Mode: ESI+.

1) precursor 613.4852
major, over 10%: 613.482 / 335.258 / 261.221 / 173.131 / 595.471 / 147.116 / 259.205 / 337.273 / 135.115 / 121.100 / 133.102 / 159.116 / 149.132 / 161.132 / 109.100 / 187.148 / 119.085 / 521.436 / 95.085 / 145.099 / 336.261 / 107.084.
Peaks explained: 335.258 C21H35O3+, 261.221 C18H29O+, 173.131 C13H17+. Composition C39H65O5+; not identified further. Class: Glycerolipids. RT = 13.4 min

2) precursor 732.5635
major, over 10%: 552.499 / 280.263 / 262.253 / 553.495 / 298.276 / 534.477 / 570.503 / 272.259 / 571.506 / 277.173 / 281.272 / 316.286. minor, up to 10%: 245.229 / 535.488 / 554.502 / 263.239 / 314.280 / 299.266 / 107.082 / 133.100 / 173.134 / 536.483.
Main product ions: 552.499 C34H66NO4+, 280.263 C18H34NO+. Likely formula C40H77NO10 ([M+H]+, ion C40H78NO10+). Class: Sphingolipids. RT = 13.5 min

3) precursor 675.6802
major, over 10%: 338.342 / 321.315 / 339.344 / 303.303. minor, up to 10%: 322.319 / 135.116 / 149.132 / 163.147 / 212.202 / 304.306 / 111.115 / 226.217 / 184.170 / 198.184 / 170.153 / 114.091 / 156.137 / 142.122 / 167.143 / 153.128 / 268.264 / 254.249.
Fragments: 338.342 C22H44NO+, 321.315 C22H41O+, 303.303 C22H39+. Composition C44H87N2O2+; not identified further. Class: Fatty Acyls. RT = 13.7 min

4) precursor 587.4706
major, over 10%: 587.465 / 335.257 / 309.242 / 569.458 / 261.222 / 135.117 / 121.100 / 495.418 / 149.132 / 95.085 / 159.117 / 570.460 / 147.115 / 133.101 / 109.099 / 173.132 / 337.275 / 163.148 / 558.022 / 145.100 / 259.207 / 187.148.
Fragment formulas: 335.257 C21H35O3+, 309.242 C19H33O3+. Composition C37H63O5+; not identified further. Class: Glycerolipids. RT = 14.5 min

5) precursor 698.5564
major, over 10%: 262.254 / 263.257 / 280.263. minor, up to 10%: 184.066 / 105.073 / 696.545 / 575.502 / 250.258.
Peaks explained: 280.263 C18H34NO+, 262.254 C18H32N+. Likely formula C40H75NO8 ([M+H]+, ion C40H76NO8+). Class: Sphingolipids. RT = 14.5 min

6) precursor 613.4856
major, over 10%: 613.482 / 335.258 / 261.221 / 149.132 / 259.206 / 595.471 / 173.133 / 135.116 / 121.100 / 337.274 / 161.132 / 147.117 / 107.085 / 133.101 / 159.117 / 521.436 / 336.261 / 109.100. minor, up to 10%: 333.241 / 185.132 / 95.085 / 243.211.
Fragment formulas: 335.258 C21H35O3+, 261.221 C18H29O+, 149.132 C11H17+. Composition C39H65O5+; not identified further. Class: Glycerolipids. RT = 14.6 min

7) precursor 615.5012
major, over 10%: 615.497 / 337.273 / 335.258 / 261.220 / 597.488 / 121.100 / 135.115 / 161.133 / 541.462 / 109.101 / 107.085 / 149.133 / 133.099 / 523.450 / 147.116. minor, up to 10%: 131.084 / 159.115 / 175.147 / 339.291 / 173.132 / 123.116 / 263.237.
Fragments: 337.273 C21H37O3+, 335.258 C21H35O3+, 261.220 C18H29O+. Likely formula C39H66O5 ([M+H]+, ion C39H67O5+). Class: Glycerolipids. RT = 15.3 min

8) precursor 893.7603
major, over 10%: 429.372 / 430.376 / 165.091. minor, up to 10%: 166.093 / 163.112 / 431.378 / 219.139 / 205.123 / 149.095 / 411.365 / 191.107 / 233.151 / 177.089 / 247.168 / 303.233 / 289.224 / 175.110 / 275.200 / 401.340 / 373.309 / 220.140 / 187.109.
Fragments: 429.372 C29H49O2+, 165.091 C10H13O2+, 163.112 C11H15O+. Composition C58H101O6+; not identified further. RT = 15.5 min

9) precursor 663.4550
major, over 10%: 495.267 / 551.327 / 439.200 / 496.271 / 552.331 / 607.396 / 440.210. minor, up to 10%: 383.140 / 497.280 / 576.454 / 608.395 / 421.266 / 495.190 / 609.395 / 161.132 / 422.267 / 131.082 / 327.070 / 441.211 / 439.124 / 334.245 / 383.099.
Assigned ions: 551.327 C34H48O4P+, 495.267 C30H40O4P+, 439.200 C26H32O4P+, 383.140 C22H24O4P+. Tris(2,4-di-tert-butylphenyl)phosphate, C42H63O4P, [M+H]+, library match (level 2). SMILES CC(C)(C)c1ccc(OP(=O)(Oc2ccc(C(C)(C)C)cc2C(C)(C)C)Oc2ccc(C(C)(C)C)cc2C(C)(C)C)c(C(C)(C)C)c1. Class: Organic acids and derivatives > Organic phosphoric acids and derivatives. RT = 15.6 min

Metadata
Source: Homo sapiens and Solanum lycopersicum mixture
Instrument: maXis
Serum percent: 0
Extract: 70/30 methanol/water, SPE Oasis HLB
Material: mixture of human serum (NIST SRM 1950), human fecal extracts and tomato seedling extract
Study: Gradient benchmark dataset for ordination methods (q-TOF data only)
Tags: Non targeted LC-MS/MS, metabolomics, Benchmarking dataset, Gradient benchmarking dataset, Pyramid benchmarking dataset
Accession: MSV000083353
